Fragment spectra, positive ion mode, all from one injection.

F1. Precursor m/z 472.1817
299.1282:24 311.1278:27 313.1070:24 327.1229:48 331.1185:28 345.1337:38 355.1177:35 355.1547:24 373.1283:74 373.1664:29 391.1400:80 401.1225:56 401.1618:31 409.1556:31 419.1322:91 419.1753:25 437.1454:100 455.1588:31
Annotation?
C21H30NO11+; most likely C21H26O11 as [M+NH4]+. No structure assigned. Confidence 0.98. It comes off at 3.6 min.
Annotated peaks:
- m/z 299.1282 C18H19O4+
- m/z 311.1278 C19H19O4+
- m/z 313.1070 C18H17O5+
- m/z 327.1229 C19H19O5+
- m/z 331.1185 C18H19O6+
- m/z 345.1337 C19H21O6+
- m/z 355.1177 C20H19O6+
- m/z 373.1283 C20H21O7+ (loss of CH9NO4)
- m/z 391.1400 C20H23O8+ (loss of CH7NO3)
- m/z 401.1225 C21H21O8+ (loss of H9NO3)
- m/z 437.1454 C21H25O10+ (loss of H2O + NH3)

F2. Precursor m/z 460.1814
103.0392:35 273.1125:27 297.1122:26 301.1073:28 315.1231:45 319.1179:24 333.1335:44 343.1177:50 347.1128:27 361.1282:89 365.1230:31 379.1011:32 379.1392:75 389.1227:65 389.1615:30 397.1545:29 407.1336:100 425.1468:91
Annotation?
C20H30NO11+; most likely C20H26O11 as [M+NH4]+. No structure assigned. Confidence 0.97. It comes off at 3.6 min.
Annotated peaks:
- m/z 103.0392 C4H7O3+
- m/z 297.1122 C18H17O4+
- m/z 301.1073 C17H17O5+
- m/z 315.1231 C18H19O5+
- m/z 319.1179 C17H19O6+
- m/z 333.1335 C18H21O6+
- m/z 343.1177 C19H19O6+
- m/z 347.1128 C18H19O7+
- m/z 361.1282 C19H21O7+ (loss of CH9NO4)
- m/z 365.1230 C18H21O8+ (loss of C2H9NO3)
- m/z 379.1392 C19H23O8+ (loss of CH7NO3)
- m/z 389.1227 C20H21O8+ (loss of H9NO3)
- m/z 407.1336 C20H23O9+ (loss of 2 H2O + NH3)

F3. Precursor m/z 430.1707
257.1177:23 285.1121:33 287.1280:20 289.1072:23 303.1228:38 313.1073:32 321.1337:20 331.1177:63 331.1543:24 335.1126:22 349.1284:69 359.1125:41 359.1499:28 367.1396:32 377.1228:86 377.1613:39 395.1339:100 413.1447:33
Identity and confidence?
C19H28NO10+; most likely C19H24O10 as [M+NH4]+. No structure assigned. Confidence 0.98. It comes off at 3.6 min.
Annotated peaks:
- m/z 257.1177 C16H17O3+
- m/z 285.1121 C17H17O4+
- m/z 287.1280 C17H19O4+
- m/z 289.1072 C16H17O5+
- m/z 303.1228 C17H19O5+
- m/z 313.1073 C18H17O5+
- m/z 321.1337 C17H21O6+
- m/z 331.1177 C18H19O6+ (loss of CH9NO4)
- m/z 335.1126 C17H19O7+ (loss of C2H9NO3)
- m/z 349.1284 C18H21O7+ (loss of CH7NO3)
- m/z 359.1125 C19H19O7+ (loss of H9NO3)
- m/z 367.1396 C18H23O8+ (loss of CH5NO2)
- m/z 377.1228 C19H21O8+ (loss of 2 H2O + NH3)
- m/z 395.1339 C19H23O9+ (loss of H2O + NH3)
- m/z 413.1447 C19H25O10+ (loss of NH3)

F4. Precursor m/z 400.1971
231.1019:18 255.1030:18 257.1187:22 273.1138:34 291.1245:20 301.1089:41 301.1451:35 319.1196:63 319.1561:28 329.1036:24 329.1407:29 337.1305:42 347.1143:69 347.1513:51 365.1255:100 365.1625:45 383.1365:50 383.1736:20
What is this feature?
No confident match or formula. It comes off at 3.8 min.

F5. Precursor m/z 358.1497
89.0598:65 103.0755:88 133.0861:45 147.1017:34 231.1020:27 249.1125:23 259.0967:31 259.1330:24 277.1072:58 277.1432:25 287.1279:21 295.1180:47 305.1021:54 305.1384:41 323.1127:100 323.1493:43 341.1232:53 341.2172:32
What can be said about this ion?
C16H24NO8+; most likely C16H20O8 as [M+NH4]+. No structure assigned. Confidence 0.99. It comes off at 3.8 min.
Annotated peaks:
- m/z 89.0598 C4H9O2+
- m/z 103.0755 C5H11O2+
- m/z 133.0861 C6H13O3+
- m/z 147.1017 C7H15O3+
- m/z 231.1020 C14H15O3+
- m/z 249.1125 C14H17O4+
- m/z 259.0967 C15H15O4+ (loss of CH9NO4)
- m/z 277.1072 C15H17O5+ (loss of CH7NO3)
- m/z 295.1180 C15H19O6+ (loss of CH5NO2)
- m/z 305.1021 C16H17O6+ (loss of 2 H2O + NH3)
- m/z 323.1127 C16H19O7+ (loss of H2O + NH3)
- m/z 341.1232 C16H21O8+ (loss of NH3)

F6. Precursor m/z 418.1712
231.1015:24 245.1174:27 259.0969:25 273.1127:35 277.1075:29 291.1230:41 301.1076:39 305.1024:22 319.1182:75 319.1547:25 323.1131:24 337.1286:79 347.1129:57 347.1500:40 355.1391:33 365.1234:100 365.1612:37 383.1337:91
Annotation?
C18H28NO10+; most likely C18H24O10 as [M+NH4]+. No structure assigned. Confidence 0.93. It comes off at 3.8 min.
Annotated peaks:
- m/z 245.1174 C15H17O3+
- m/z 259.0969 C15H15O4+
- m/z 273.1127 C16H17O4+
- m/z 277.1075 C15H17O5+
- m/z 291.1230 C16H19O5+
- m/z 301.1076 C17H17O5+
- m/z 305.1024 C16H17O6+
- m/z 319.1182 C17H19O6+ (loss of CH9NO4)
- m/z 323.1131 C16H19O7+ (loss of C2H9NO3)
- m/z 337.1286 C17H21O7+ (loss of CH7NO3)
- m/z 347.1129 C18H19O7+ (loss of H9NO3)
- m/z 355.1391 C17H23O8+ (loss of CH5NO2)
- m/z 365.1234 C18H21O8+ (loss of 2 H2O + NH3)
- m/z 383.1337 C18H23O9+ (loss of H2O + NH3)

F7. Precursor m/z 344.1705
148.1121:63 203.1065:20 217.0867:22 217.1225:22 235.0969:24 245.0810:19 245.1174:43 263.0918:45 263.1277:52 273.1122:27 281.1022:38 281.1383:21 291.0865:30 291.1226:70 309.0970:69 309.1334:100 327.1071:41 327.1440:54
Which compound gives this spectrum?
Ion formula C16H26NO7+; adduct and structure open. Confidence 1.00. It comes off at 3.8 min.
Annotated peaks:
- m/z 203.1065 C13H15O2+
- m/z 217.0867 C13H13O3+
- m/z 217.1225 C14H17O2+
- m/z 235.0969 C13H15O4+
- m/z 245.0810 C14H13O4+ (loss of C2H13NO3)
- m/z 245.1174 C15H17O3+ (loss of CH9NO4)
- m/z 263.0918 C14H15O5+ (loss of C2H11NO2)
- m/z 263.1277 C15H19O4+ (loss of CH7NO3)
- m/z 273.1122 C16H17O4+ (loss of H9NO3)
- m/z 281.1022 C14H17O6+ (loss of C2H9NO)
- m/z 281.1383 C15H21O5+ (loss of CH5NO2)
- m/z 291.1226 C16H19O5+ (loss of 2 H2O + NH3)
- m/z 309.1334 C16H21O6+ (loss of H2O + NH3)
- m/z 327.1440 C16H23O7+ (loss of NH3)

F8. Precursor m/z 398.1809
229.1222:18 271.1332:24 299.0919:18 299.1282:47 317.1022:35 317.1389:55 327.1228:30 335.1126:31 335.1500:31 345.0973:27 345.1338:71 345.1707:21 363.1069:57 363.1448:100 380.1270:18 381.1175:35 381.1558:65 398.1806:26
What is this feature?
C19H28NO8+; most likely C19H24O8 as [M+NH4]+. No structure assigned. Confidence 0.99. It comes off at 3.8 min.
Annotated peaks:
- m/z 229.1222 C15H17O2+
- m/z 271.1332 C17H19O3+
- m/z 299.0919 C17H15O5+ (loss of C2H13NO3)
- m/z 299.1282 C18H19O4+ (loss of CH9NO4)
- m/z 317.1022 C17H17O6+ (loss of C2H11NO2)
- m/z 317.1389 C18H21O5+ (loss of CH7NO3)
- m/z 327.1228 C19H19O5+ (loss of H9NO3)
- m/z 335.1126 C17H19O7+ (loss of C2H9NO)
- m/z 335.1500 C18H23O6+ (loss of CH5NO2)
- m/z 345.1338 C19H21O6+ (loss of 2 H2O + NH3)
- m/z 363.1448 C19H23O7+ (loss of H2O + NH3)
- m/z 381.1558 C19H25O8+ (loss of NH3)
- m/z 398.1806 precursor

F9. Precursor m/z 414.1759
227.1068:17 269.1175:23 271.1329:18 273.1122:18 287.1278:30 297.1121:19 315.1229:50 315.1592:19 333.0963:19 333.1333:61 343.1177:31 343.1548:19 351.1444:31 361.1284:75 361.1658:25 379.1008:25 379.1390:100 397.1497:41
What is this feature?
C19H28NO9+; most likely C19H24O9 as [M+NH4]+. No structure assigned. Confidence 0.99. It comes off at 3.9 min.
Annotated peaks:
- m/z 227.1068 C15H15O2+
- m/z 269.1175 C17H17O3+
- m/z 271.1329 C17H19O3+
- m/z 273.1122 C16H17O4+
- m/z 287.1278 C17H19O4+
- m/z 297.1121 C18H17O4+
- m/z 315.1229 C18H19O5+ (loss of CH9NO4)
- m/z 333.0963 C17H17O7+ (loss of C2H11NO2)
- m/z 333.1333 C18H21O6+ (loss of CH7NO3)
- m/z 343.1177 C19H19O6+ (loss of H9NO3)
- m/z 351.1444 C18H23O7+ (loss of CH5NO2)
- m/z 361.1284 C19H21O7+ (loss of 2 H2O + NH3)
- m/z 379.1390 C19H23O8+ (loss of H2O + NH3)
- m/z 397.1497 C19H25O9+ (loss of NH3)

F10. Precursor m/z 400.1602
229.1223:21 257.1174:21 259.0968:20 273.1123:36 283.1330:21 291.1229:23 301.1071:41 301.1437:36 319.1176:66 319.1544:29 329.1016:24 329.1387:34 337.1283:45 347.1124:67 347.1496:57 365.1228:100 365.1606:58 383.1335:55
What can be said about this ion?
C18H26NO9+; most likely C18H22O9 as [M+NH4]+. No structure assigned. Confidence 0.99. It comes off at 3.9 min.
Annotated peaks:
- m/z 229.1223 C15H17O2+
- m/z 257.1174 C16H17O3+
- m/z 259.0968 C15H15O4+
- m/z 273.1123 C16H17O4+
- m/z 291.1229 C16H19O5+
- m/z 301.1071 C17H17O5+ (loss of CH9NO4)
- m/z 319.1176 C17H19O6+ (loss of CH7NO3)
- m/z 329.1016 C18H17O6+ (loss of H9NO3)
- m/z 337.1283 C17H21O7+ (loss of CH5NO2)
- m/z 347.1124 C18H19O7+ (loss of 2 H2O + NH3)
- m/z 365.1228 C18H21O8+ (loss of H2O + NH3)
- m/z 383.1335 C18H23O9+ (loss of NH3)

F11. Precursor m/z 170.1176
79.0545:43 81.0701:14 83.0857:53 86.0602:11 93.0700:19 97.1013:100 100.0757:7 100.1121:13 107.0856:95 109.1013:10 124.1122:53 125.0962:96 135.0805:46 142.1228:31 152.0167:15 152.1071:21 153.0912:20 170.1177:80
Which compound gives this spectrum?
Ion formula C9H16NO2+; adduct and structure open. Confidence 1.00. It comes off at 4.0 min.
Chance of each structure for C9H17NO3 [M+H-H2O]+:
- 0.10 9-amino-9-oxononanoic acid, NC(=O)CCCCCCCC(=O)O
- 0.90 not listed
Annotated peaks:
- m/z 79.0545 C6H7+ (loss of C3H9NO2)
- m/z 81.0701 C6H9+ (loss of C3H7NO2)
- m/z 83.0857 C6H11+ (loss of C3H5NO2)
- m/z 86.0602 C4H8NO+ (loss of C5H8O)
- m/z 93.0700 C7H9+ (loss of C2H7NO2)
- m/z 97.1013 C7H13+ (loss of C2H3NO2)
- m/z 100.0757 C5H10NO+ (loss of C4H6O)
- m/z 100.1121 C6H14N+ (loss of C3H2O2)
- m/z 107.0856 C8H11+ (loss of CH5NO2)
- m/z 109.1013 C8H13+ (loss of CH3NO2)
- m/z 124.1122 C8H14N+ (loss of CH2O2)
- m/z 125.0962 C8H13O+ (loss of CH3NO)
- m/z 135.0805 C9H11O+ (loss of H2O + NH3)
- m/z 142.1228 C8H16NO+ (loss of CO)
- m/z 152.1071 C9H14NO+ (loss of H2O)
- m/z 153.0912 C9H13O2+ (loss of NH3)
- m/z 170.1177 precursor

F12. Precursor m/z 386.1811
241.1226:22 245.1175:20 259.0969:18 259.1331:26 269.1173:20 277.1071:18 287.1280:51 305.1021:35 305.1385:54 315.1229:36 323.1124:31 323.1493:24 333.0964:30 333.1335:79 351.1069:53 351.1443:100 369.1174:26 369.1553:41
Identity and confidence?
C18H28NO8+; most likely C18H24O8 as [M+NH4]+. No structure assigned. Confidence 0.97. It comes off at 4.0 min.
Annotated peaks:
- m/z 241.1226 C16H17O2+
- m/z 245.1175 C15H17O3+
- m/z 259.0969 C15H15O4+
- m/z 259.1331 C16H19O3+
- m/z 269.1173 C17H17O3+
- m/z 277.1071 C15H17O5+
- m/z 287.1280 C17H19O4+ (loss of CH9NO4)
- m/z 305.1021 C16H17O6+ (loss of C2H11NO2)
- m/z 305.1385 C17H21O5+ (loss of CH7NO3)
- m/z 315.1229 C18H19O5+ (loss of H9NO3)
- m/z 323.1124 C16H19O7+ (loss of C2H9NO)
- m/z 323.1493 C17H23O6+ (loss of CH5NO2)
- m/z 333.1335 C18H21O6+ (loss of 2 H2O + NH3)
- m/z 351.1443 C18H23O7+ (loss of H2O + NH3)
- m/z 369.1553 C18H25O8+ (loss of NH3)

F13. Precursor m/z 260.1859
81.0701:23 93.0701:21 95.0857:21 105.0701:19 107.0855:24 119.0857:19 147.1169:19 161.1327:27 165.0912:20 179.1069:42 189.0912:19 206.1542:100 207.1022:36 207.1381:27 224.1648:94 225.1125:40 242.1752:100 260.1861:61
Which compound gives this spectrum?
Ion formula C13H26NO4+; adduct and structure open. Confidence 0.99. It comes off at 4.0 min.
Annotated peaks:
- m/z 81.0701 C6H9+
- m/z 93.0701 C7H9+
- m/z 95.0857 C7H11+
- m/z 105.0701 C8H9+
- m/z 107.0855 C8H11+
- m/z 119.0857 C9H11+
- m/z 147.1169 C11H15+
- m/z 161.1327 C12H17+ (loss of CH9NO4)
- m/z 165.0912 C10H13O2+ (loss of C3H13NO2)
- m/z 179.1069 C11H15O2+ (loss of C2H11NO2)
- m/z 206.1542 C13H20NO+ (loss of 3 H2O)
- m/z 207.1381 C13H19O2+ (loss of 2 H2O + NH3)
- m/z 224.1648 C13H22NO2+ (loss of 2 H2O)
- m/z 242.1752 C13H24NO3+ (loss of H2O)
- m/z 260.1861 precursor

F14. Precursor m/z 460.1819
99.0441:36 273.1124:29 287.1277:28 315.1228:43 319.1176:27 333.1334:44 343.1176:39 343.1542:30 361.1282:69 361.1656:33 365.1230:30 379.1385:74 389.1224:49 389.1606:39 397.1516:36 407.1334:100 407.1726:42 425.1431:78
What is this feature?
C20H30NO11+; most likely C20H26O11 as [M+NH4]+. No structure assigned. Confidence 0.91. It comes off at 4.0 min.
Annotated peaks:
- m/z 99.0441 C5H7O2+
- m/z 287.1277 C17H19O4+
- m/z 315.1228 C18H19O5+
- m/z 319.1176 C17H19O6+
- m/z 333.1334 C18H21O6+
- m/z 343.1176 C19H19O6+
- m/z 361.1282 C19H21O7+ (loss of CH9NO4)
- m/z 365.1230 C18H21O8+ (loss of C2H9NO3)
- m/z 379.1385 C19H23O8+ (loss of CH7NO3)
- m/z 389.1224 C20H21O8+ (loss of H9NO3)
- m/z 407.1334 C20H23O9+ (loss of 2 H2O + NH3)

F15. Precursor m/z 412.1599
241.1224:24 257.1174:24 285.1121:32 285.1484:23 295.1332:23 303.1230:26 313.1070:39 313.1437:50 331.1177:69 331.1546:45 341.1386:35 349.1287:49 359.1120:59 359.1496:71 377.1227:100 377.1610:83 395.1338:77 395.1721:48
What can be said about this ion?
C19H26NO9+; most likely C19H22O9 as [M+NH4]+. No structure assigned. Confidence 0.92. It comes off at 4.1 min.
Annotated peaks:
- m/z 241.1224 C16H17O2+
- m/z 257.1174 C16H17O3+
- m/z 285.1121 C17H17O4+
- m/z 285.1484 C18H21O3+
- m/z 303.1230 C17H19O5+
- m/z 313.1070 C18H17O5+ (loss of CH9NO4)
- m/z 331.1177 C18H19O6+ (loss of CH7NO3)
- m/z 349.1287 C18H21O7+ (loss of CH5NO2)
- m/z 359.1120 C19H19O7+ (loss of 2 H2O + NH3)
- m/z 377.1227 C19H21O8+ (loss of H2O + NH3)
- m/z 395.1338 C19H23O9+ (loss of NH3)

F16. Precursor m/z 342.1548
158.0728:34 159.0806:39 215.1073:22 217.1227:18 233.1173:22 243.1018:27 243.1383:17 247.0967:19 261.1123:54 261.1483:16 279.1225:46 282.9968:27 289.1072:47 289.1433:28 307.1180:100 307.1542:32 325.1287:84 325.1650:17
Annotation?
Ion formula C16H24NO7+; adduct and structure open. Confidence 1.00. It comes off at 4.1 min.
Annotated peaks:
- m/z 158.0728 C11H10O+•
- m/z 159.0806 C11H11O+
- m/z 215.1073 C14H15O2+
- m/z 217.1227 C14H17O2+
- m/z 233.1173 C14H17O3+
- m/z 243.1018 C15H15O3+ (loss of CH9NO4)
- m/z 247.0967 C14H15O4+ (loss of C2H9NO3)
- m/z 261.1123 C15H17O4+ (loss of CH7NO3)
- m/z 279.1225 C15H19O5+ (loss of CH5NO2)
- m/z 289.1072 C16H17O5+ (loss of 2 H2O + NH3)
- m/z 307.1180 C16H19O6+ (loss of H2O + NH3)
- m/z 325.1287 C16H21O7+ (loss of NH3)

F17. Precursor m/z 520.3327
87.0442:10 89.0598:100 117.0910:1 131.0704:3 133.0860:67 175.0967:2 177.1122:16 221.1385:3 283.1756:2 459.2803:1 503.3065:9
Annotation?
Neutral formula C22H46O12 ([M+NH4]+); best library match undecaethylene glycol, SMILES C(COCCOCCOCCOCCOCCOCCOCCO)OCCOCCOCCO. Belongs to Organic oxygen compounds > Organooxygen compounds. It comes off at 4.1 min.
Annotated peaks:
- m/z 87.0442 C4H7O2+
- m/z 89.0598 C4H9O2+
- m/z 131.0704 C6H11O3+
- m/z 133.0860 C6H13O3+
- m/z 175.0967 C8H15O4+
- m/z 177.1122 C8H17O4+
- m/z 221.1385 C10H21O5+
- m/z 503.3065 C22H47O12+ (loss of NH3)

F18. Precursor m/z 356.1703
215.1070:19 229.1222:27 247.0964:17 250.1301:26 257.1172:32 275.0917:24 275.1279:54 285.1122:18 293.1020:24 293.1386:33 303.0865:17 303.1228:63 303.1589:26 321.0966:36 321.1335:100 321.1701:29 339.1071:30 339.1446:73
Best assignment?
Ion formula C17H26NO7+; adduct and structure open. Confidence 1.00. It comes off at 4.1 min.
Annotated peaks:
- m/z 215.1070 C14H15O2+
- m/z 229.1222 C15H17O2+
- m/z 247.0964 C14H15O4+
- m/z 257.1172 C16H17O3+ (loss of CH9NO4)
- m/z 275.0917 C15H15O5+ (loss of C2H11NO2)
- m/z 275.1279 C16H19O4+ (loss of CH7NO3)
- m/z 285.1122 C17H17O4+ (loss of H9NO3)
- m/z 293.1020 C15H17O6+ (loss of C2H9NO)
- m/z 293.1386 C16H21O5+ (loss of CH5NO2)
- m/z 303.1228 C17H19O5+ (loss of 2 H2O + NH3)
- m/z 321.1335 C17H21O6+ (loss of H2O + NH3)
- m/z 339.1446 C17H23O7+ (loss of NH3)

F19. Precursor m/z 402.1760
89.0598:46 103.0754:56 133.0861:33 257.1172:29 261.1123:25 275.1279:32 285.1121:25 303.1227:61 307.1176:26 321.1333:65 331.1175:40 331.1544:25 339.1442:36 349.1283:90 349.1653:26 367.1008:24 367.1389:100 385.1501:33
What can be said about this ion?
C18H28NO9+; most likely C18H24O9 as [M+NH4]+. No structure assigned. Confidence 0.99. It comes off at 4.1 min.
Annotated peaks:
- m/z 89.0598 C4H9O2+
- m/z 103.0754 C5H11O2+
- m/z 133.0861 C6H13O3+
- m/z 257.1172 C16H17O3+
- m/z 261.1123 C15H17O4+
- m/z 275.1279 C16H19O4+
- m/z 285.1121 C17H17O4+
- m/z 303.1227 C17H19O5+ (loss of CH9NO4)
- m/z 307.1176 C16H19O6+ (loss of C2H9NO3)
- m/z 321.1333 C17H21O6+ (loss of CH7NO3)
- m/z 331.1175 C18H19O6+ (loss of H9NO3)
- m/z 339.1442 C17H23O7+ (loss of CH5NO2)
- m/z 349.1283 C18H21O7+ (loss of 2 H2O + NH3)
- m/z 367.1389 C18H23O8+ (loss of H2O + NH3)
- m/z 385.1501 C18H25O9+ (loss of NH3)

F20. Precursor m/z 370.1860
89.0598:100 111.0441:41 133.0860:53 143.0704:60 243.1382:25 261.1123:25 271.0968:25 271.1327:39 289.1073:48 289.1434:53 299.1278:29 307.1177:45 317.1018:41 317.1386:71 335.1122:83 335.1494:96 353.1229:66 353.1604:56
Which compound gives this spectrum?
C18H28NO7+; most likely C18H24O7 as [M+NH4]+. No structure assigned. Confidence 0.95. It comes off at 4.2 min.
Annotated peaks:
- m/z 89.0598 C4H9O2+
- m/z 111.0441 C6H7O2+
- m/z 133.0860 C6H13O3+
- m/z 143.0704 C7H11O3+
- m/z 243.1382 C16H19O2+
- m/z 261.1123 C15H17O4+
- m/z 271.0968 C16H15O4+ (loss of C2H13NO3)
- m/z 271.1327 C17H19O3+ (loss of CH9NO4)
- m/z 289.1073 C16H17O5+ (loss of C2H11NO2)
- m/z 289.1434 C17H21O4+ (loss of CH7NO3)
- m/z 299.1278 C18H19O4+ (loss of H9NO3)
- m/z 307.1177 C16H19O6+ (loss of C2H9NO)
- m/z 317.1386 C18H21O5+ (loss of 2 H2O + NH3)
- m/z 335.1494 C18H23O6+ (loss of H2O + NH3)
- m/z 353.1604 C18H25O7+ (loss of NH3)

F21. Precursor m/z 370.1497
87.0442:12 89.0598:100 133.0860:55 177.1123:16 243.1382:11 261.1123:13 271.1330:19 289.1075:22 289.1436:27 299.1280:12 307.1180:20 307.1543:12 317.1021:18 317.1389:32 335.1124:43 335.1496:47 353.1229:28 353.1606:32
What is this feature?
C17H24NO8+; most likely C17H20O8 as [M+NH4]+. No structure assigned. Confidence 0.97. It comes off at 4.2 min.
Annotated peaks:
- m/z 87.0442 C4H7O2+
- m/z 89.0598 C4H9O2+
- m/z 133.0860 C6H13O3+
- m/z 177.1123 C8H17O4+
- m/z 243.1382 C16H19O2+
- m/z 261.1123 C15H17O4+
- m/z 289.1075 C16H17O5+ (loss of CH7NO3)
- m/z 307.1180 C16H19O6+ (loss of CH5NO2)
- m/z 317.1021 C17H17O6+ (loss of 2 H2O + NH3)
- m/z 335.1124 C17H19O7+ (loss of H2O + NH3)
- m/z 353.1229 C17H21O8+ (loss of NH3)

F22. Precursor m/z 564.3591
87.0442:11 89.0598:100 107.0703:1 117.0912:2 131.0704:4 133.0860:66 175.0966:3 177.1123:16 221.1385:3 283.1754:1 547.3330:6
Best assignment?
dodecaethylene glycol, C24H50O13, [M+NH4]+, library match (level 2). SMILES OCCOCCOCCOCCOCCOCCOCCOCCOCCOCCOCCOCCO. Compound class: Organic oxygen compounds > Organooxygen compounds. It comes off at 4.2 min.
Annotated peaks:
- m/z 87.0442 C4H7O2+
- m/z 89.0598 C4H9O2+
- m/z 117.0912 C6H13O2+
- m/z 131.0704 C6H11O3+
- m/z 133.0860 C6H13O3+
- m/z 175.0966 C8H15O4+
- m/z 177.1123 C8H17O4+
- m/z 221.1385 C10H21O5+
- m/z 547.3330 C24H51O13+ (loss of NH3)

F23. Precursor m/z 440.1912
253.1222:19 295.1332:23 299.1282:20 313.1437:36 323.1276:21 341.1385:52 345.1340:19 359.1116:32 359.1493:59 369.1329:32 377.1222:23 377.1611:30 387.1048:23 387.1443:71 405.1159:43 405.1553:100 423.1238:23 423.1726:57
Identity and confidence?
C21H30NO9+; most likely C21H26O9 as [M+NH4]+. No structure assigned. Confidence 0.95. It comes off at 4.2 min.
Annotated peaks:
- m/z 295.1332 C19H19O3+
- m/z 299.1282 C18H19O4+
- m/z 313.1437 C19H21O4+
- m/z 323.1276 C20H19O4+
- m/z 341.1385 C20H21O5+ (loss of CH9NO4)
- m/z 345.1340 C19H21O6+ (loss of C2H9NO3)
- m/z 359.1493 C20H23O6+ (loss of CH7NO3)
- m/z 369.1329 C21H21O6+ (loss of H9NO3)
- m/z 377.1222 C19H21O8+ (loss of C2H9NO)
- m/z 387.1443 C21H23O7+ (loss of 2 H2O + NH3)
- m/z 405.1553 C21H25O8+ (loss of H2O + NH3)

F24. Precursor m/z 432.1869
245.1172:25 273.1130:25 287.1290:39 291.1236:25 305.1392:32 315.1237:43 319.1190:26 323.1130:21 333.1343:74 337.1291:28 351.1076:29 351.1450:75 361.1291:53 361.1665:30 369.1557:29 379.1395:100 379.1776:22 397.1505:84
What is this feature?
C19H30NO10+; most likely C19H26O10 as [M+NH4]+. No structure assigned. Confidence 0.98. It comes off at 4.3 min.
Annotated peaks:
- m/z 273.1130 C16H17O4+
- m/z 287.1290 C17H19O4+
- m/z 291.1236 C16H19O5+
- m/z 305.1392 C17H21O5+
- m/z 315.1237 C18H19O5+
- m/z 323.1130 C16H19O7+
- m/z 333.1343 C18H21O6+ (loss of CH9NO4)
- m/z 337.1291 C17H21O7+ (loss of C2H9NO3)
- m/z 351.1076 C17H19O8+ (loss of C2H11NO2)
- m/z 351.1450 C18H23O7+ (loss of CH7NO3)
- m/z 361.1291 C19H21O7+ (loss of H9NO3)
- m/z 369.1557 C18H25O8+ (loss of CH5NO2)
- m/z 379.1395 C19H23O8+ (loss of 2 H2O + NH3)
- m/z 397.1505 C19H25O9+ (loss of H2O + NH3)

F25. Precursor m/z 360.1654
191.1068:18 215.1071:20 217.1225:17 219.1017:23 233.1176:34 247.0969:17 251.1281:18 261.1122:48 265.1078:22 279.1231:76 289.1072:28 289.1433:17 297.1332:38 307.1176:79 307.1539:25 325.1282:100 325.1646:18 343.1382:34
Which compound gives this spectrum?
C16H26NO8+; most likely C16H22O8 as [M+NH4]+. No structure assigned. Confidence 1.00. It comes off at 4.3 min.
Annotated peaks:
- m/z 191.1068 C12H15O2+
- m/z 215.1071 C14H15O2+
- m/z 217.1225 C14H17O2+
- m/z 219.1017 C13H15O3+
- m/z 233.1176 C14H17O3+
- m/z 247.0969 C14H15O4+
- m/z 251.1281 C14H19O4+
- m/z 261.1122 C15H17O4+ (loss of CH9NO4)
- m/z 265.1078 C14H17O5+ (loss of C2H9NO3)
- m/z 279.1231 C15H19O5+ (loss of CH7NO3)
- m/z 289.1072 C16H17O5+ (loss of H9NO3)
- m/z 297.1332 C15H21O6+ (loss of CH5NO2)
- m/z 307.1176 C16H19O6+ (loss of 2 H2O + NH3)
- m/z 325.1282 C16H21O7+ (loss of H2O + NH3)
- m/z 343.1382 C16H23O8+ (loss of NH3)

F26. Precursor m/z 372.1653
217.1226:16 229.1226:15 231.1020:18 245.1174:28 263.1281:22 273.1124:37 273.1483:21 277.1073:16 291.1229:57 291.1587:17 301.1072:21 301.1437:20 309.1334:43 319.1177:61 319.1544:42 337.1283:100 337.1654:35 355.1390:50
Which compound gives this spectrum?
C17H26NO8+; most likely C17H22O8 as [M+NH4]+. No structure assigned. Confidence 0.97. It comes off at 4.3 min.
Annotated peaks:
- m/z 217.1226 C14H17O2+
- m/z 229.1226 C15H17O2+
- m/z 231.1020 C14H15O3+
- m/z 245.1174 C15H17O3+
- m/z 263.1281 C15H19O4+
- m/z 273.1124 C16H17O4+ (loss of CH9NO4)
- m/z 277.1073 C15H17O5+ (loss of C2H9NO3)
- m/z 291.1229 C16H19O5+ (loss of CH7NO3)
- m/z 301.1072 C17H17O5+ (loss of H9NO3)
- m/z 309.1334 C16H21O6+ (loss of CH5NO2)
- m/z 319.1177 C17H19O6+ (loss of 2 H2O + NH3)
- m/z 337.1283 C17H21O7+ (loss of H2O + NH3)
- m/z 355.1390 C17H23O8+ (loss of NH3)

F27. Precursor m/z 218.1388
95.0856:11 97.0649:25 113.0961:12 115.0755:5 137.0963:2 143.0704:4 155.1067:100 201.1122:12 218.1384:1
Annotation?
Ion formula C10H20NO4+; adduct and structure open. Confidence 1.00. It comes off at 4.3 min.
Annotated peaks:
- m/z 95.0856 C7H11+
- m/z 97.0649 C6H9O+
- m/z 113.0961 C7H13O+
- m/z 115.0755 C6H11O2+
- m/z 155.1067 C9H15O2+ (loss of CH5NO2)
- m/z 201.1122 C10H17O4+ (loss of NH3)
- m/z 218.1384 precursor

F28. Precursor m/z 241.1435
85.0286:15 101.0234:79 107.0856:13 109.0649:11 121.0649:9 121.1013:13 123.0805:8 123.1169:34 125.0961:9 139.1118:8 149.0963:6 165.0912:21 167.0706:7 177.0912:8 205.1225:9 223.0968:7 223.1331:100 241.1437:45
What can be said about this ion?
C13H21O4+; most likely C13H20O4 as [M+H]+. No structure assigned. Confidence 0.95. It comes off at 4.3 min.
Annotated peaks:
- m/z 85.0286 C4H5O2+
- m/z 101.0234 C4H5O3+
- m/z 107.0856 C8H11+
- m/z 109.0649 C7H9O+
- m/z 121.0649 C8H9O+
- m/z 121.1013 C9H13+
- m/z 123.0805 C8H11O+
- m/z 123.1169 C9H15+
- m/z 125.0961 C8H13O+
- m/z 139.1118 C9H15O+
- m/z 149.0963 C10H13O+ (loss of C3H8O3)
- m/z 165.0912 C10H13O2+ (loss of C3H8O2)
- m/z 167.0706 C9H11O3+ (loss of C4H10O)
- m/z 177.0912 C11H13O2+ (loss of C2H8O2)
- m/z 205.1225 C13H17O2+ (loss of 2 H2O)
- m/z 223.1331 C13H19O3+ (loss of H2O)
- m/z 241.1437 precursor

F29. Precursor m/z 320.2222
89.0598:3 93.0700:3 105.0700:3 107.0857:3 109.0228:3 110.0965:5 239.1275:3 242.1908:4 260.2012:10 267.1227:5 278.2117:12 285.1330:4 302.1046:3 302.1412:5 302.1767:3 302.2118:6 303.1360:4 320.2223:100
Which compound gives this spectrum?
Ion formula C19H30NO3+; adduct and structure open. Confidence 1.00. It comes off at 4.3 min.
Annotated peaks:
- m/z 93.0700 C7H9+
- m/z 105.0700 C8H9+
- m/z 107.0857 C8H11+
- m/z 110.0965 C7H12N+
- m/z 242.1908 C17H24N+ (loss of C2H6O3)
- m/z 260.2012 C17H26NO+ (loss of C2H4O2)
- m/z 278.2117 C17H28NO2+ (loss of C2H2O)
- m/z 302.2118 C19H28NO2+ (loss of H2O)
- m/z 320.2223 precursor

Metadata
Source given for the study: Ocean Environmental Samples
Instrument: Q Exactive
Study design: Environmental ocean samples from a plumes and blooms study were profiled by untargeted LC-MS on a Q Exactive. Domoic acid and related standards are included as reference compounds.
This injection: method: Q Exactive LC-MS
Project: 220420 PlumesBlooms EnvMetabOrbi
Keywords: Ocean
